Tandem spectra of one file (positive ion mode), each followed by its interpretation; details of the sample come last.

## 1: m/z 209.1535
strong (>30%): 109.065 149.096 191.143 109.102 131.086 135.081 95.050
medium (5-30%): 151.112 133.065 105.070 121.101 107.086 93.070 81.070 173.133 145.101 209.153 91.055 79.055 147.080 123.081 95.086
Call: Composition C13H21O2+; not identified further. RT = 6.7 min

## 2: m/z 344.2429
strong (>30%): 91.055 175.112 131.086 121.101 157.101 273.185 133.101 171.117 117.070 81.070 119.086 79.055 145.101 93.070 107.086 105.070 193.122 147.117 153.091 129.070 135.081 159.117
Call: Main product ions: 175.112 C12H15O+, 91.055 C7H7+. Ion C18H34NO5+, likely [M+NH4]+ of C18H30O5; structure open. RT = 6.7 min

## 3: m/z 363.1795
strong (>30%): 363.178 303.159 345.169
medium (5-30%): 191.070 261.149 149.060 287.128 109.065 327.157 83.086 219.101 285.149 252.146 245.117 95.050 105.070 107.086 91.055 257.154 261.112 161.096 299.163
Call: Unknown. RT = 6.7 min

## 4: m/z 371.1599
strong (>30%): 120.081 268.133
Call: Fragment formulas: 268.133 C17H18NO2+, 120.081 C8H10N+. Ion C20H23N2O5+, likely [M+H]+ of C20H22N2O5; structure open. Likely class: Carboxylic acids and derivatives. RT = 6.9 min

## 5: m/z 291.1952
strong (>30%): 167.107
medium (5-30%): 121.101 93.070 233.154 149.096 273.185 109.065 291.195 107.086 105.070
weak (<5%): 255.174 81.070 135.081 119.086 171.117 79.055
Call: Composition C18H27O3+; not identified further. RT = 6.9 min

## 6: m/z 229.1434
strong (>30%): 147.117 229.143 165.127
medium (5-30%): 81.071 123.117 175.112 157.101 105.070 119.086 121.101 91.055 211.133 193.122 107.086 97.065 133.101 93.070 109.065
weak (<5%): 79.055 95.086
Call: Fragments: 165.127 C11H17O+, 147.117 C11H15+, 123.117 C9H15+, 81.071 C6H9+. C12H20O4, [M+H]+: FA 12:2;O2 or an isomer (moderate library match). Only the carbons, unsaturation and extra oxygens of the chain are known. Compound class: fatty acid. RT = 6.9 min

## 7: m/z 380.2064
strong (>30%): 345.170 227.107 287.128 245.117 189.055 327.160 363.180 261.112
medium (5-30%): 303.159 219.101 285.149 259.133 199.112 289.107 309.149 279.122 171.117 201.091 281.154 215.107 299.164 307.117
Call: Ion C20H30NO6+, likely [M+NH4]+ of C20H26O6; structure open. RT = 6.9 min

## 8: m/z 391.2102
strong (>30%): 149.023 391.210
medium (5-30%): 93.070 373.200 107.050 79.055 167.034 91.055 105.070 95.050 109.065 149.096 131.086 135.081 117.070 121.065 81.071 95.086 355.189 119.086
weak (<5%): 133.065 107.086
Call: Composition C22H31O6+; not identified further. This ion alone may not settle the call. RT = 6.9 min

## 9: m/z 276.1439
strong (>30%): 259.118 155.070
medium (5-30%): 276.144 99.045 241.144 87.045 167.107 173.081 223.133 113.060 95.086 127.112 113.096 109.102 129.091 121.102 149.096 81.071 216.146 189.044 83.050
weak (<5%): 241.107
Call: Main product ions: 259.118 C12H19O6+, 155.070 C8H11O3+, 99.045 C5H7O2+. Composition C12H22NO6+; not identified further. RT = 7.0 min

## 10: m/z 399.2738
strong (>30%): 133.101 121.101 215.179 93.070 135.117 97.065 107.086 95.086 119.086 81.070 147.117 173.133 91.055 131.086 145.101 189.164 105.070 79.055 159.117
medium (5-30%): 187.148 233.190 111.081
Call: Ion C22H39O6+, likely [M+H]+ of C22H38O6; structure open. RT = 7.0 min

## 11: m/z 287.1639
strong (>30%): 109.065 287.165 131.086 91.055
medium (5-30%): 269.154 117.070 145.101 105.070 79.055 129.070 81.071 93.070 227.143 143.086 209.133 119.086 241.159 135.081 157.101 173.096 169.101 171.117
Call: Fragment formulas: 131.086 C10H11+, 109.065 C7H9O+. Composition C18H23O3+; not identified further. RT = 7.0 min

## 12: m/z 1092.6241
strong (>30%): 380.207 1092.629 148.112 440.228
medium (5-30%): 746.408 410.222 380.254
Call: No annotation. RT = 7.1 min

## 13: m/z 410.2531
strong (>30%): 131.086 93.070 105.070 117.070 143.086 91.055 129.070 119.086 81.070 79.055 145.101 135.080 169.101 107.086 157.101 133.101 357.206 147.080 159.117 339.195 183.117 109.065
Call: Ion C22H36NO6+, likely [M+NH4]+ of C22H32O6; structure open. RT = 7.1 min.
Candidates for C22H32O6 [M+NH4]+, with the chance of each: 10-hydroperoxy-h4-neuroprostane, CCC=CCC1C2CC(OO2)C1C=CC(CC=CCC=CCCC(=O)O)OO 9%; 11-Hydroperoxy-H4-neuroprostane, CCC=CCC=CCC=CCC(C=CC1C2CC(OO2)C1CCC(=O)O)OO 9%; CCC=CCC=CCC(C=CC1C2CC(OO2)C1CC=CCCC(=O)O)OO 4%; CCC=CCC=CCC=CC=CC1CC(C(CC=CCCC(=O)O)OO)OO1 3%; none of these 75%

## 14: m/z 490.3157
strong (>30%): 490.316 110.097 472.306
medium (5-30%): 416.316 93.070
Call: Composition C28H44NO6+; not identified further. RT = 7.1 min

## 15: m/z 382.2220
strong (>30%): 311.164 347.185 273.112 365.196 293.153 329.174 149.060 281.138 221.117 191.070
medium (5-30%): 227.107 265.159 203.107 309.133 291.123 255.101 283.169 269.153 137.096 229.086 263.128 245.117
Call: Ion C20H32NO6+, likely [M+NH4]+ of C20H28O6; structure open. RT = 7.1 min

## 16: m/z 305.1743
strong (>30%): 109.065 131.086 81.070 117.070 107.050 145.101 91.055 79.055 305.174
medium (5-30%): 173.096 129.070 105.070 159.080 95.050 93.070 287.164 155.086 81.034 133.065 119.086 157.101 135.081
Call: Composition C18H25O4+; not identified further. RT = 7.2 min

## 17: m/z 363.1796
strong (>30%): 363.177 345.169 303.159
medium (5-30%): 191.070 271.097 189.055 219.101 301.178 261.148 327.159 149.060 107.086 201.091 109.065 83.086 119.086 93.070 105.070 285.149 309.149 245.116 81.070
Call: Unknown. RT = 7.2 min

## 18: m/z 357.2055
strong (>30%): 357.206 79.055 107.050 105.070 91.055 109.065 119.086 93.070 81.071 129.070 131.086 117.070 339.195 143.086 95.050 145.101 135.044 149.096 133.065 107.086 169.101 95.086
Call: Fragment formulas: 107.050 C7H7O+, 79.055 C6H7+. Composition C22H29O4+; not identified further. RT = 7.2 min.
Candidates for C22H30O5 [M+H-H2O]+, with the chance of each: Cicaprost, CCC#CCC(C)C(O)C#CC1C(O)CC2CC(=CCOCC(=O)O)CC21 6%; none of these 94%

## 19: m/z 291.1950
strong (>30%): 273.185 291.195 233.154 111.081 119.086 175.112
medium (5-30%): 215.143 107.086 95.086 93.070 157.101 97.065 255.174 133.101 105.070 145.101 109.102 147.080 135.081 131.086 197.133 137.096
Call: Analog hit: Dihydroartemisinin | CC1CCC2C(C)C(O)OC3OC4(C)CCC1C32OO4 | [M+H-2H2O]+ | delta +42.0470 | +C3H6. Ion formula C18H27O3+. The link is tentative. RT = 7.2 min

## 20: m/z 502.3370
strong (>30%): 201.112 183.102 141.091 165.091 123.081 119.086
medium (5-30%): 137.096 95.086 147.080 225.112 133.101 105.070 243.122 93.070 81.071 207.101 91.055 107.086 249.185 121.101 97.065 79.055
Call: Ion C26H48NO8+, likely [M+NH4]+ of C26H44O8; structure open. RT = 7.3 min

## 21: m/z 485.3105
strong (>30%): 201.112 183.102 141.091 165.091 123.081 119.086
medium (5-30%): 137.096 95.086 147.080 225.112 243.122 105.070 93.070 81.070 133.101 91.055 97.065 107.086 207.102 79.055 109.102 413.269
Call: Ion C26H45O8+, likely [M+H]+ of C26H44O8; structure open. RT = 7.3 min

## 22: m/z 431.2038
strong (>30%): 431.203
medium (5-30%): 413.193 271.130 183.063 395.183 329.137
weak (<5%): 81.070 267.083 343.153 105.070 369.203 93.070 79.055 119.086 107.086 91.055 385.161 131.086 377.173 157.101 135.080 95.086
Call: Ion C22H32NaO7+, likely [M+Na]+ of C22H32O7; structure open. RT = 7.3 min

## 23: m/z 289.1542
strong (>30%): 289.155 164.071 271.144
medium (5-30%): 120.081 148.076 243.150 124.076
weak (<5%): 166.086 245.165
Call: Composition C16H21N2O3+; not identified further. RT = 7.3 min

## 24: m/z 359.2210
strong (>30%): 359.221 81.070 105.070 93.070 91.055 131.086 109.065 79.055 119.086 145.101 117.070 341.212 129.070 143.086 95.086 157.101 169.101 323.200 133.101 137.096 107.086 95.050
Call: Assigned ions: 105.070 C8H9+, 93.070 C7H9+, 91.055 C7H7+, 81.070 C6H9+. Ion C22H31O4+, likely [M+H]+ of C22H30O4; structure open. RT = 7.3 min.
Candidates for C22H30O4 [M+H]+, with the chance of each: Canrenoic acid, CC12CCC(=O)C=C1C=CC1C2CCC2(C)C1CCC2(O)CCC(=O)O 24%; 13-epi-13-J4-NeuroP, CCC1C(=O)C=CC1C=CC(O)CC=CCC=CCC=CCCC(=O)O 4%; none of these 72%

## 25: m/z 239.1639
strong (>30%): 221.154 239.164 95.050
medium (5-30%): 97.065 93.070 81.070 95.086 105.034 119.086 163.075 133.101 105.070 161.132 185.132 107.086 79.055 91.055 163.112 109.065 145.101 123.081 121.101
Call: Composition C14H23O3+; not identified further. RT = 7.4 min

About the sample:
Study organism: Lingulodinium
Instrument: Q Exactive
Run details: material: seawater dissolved organic matter (PPL extracted); setting: coastal pier, red tide bloom; method: positive mode
Dataset: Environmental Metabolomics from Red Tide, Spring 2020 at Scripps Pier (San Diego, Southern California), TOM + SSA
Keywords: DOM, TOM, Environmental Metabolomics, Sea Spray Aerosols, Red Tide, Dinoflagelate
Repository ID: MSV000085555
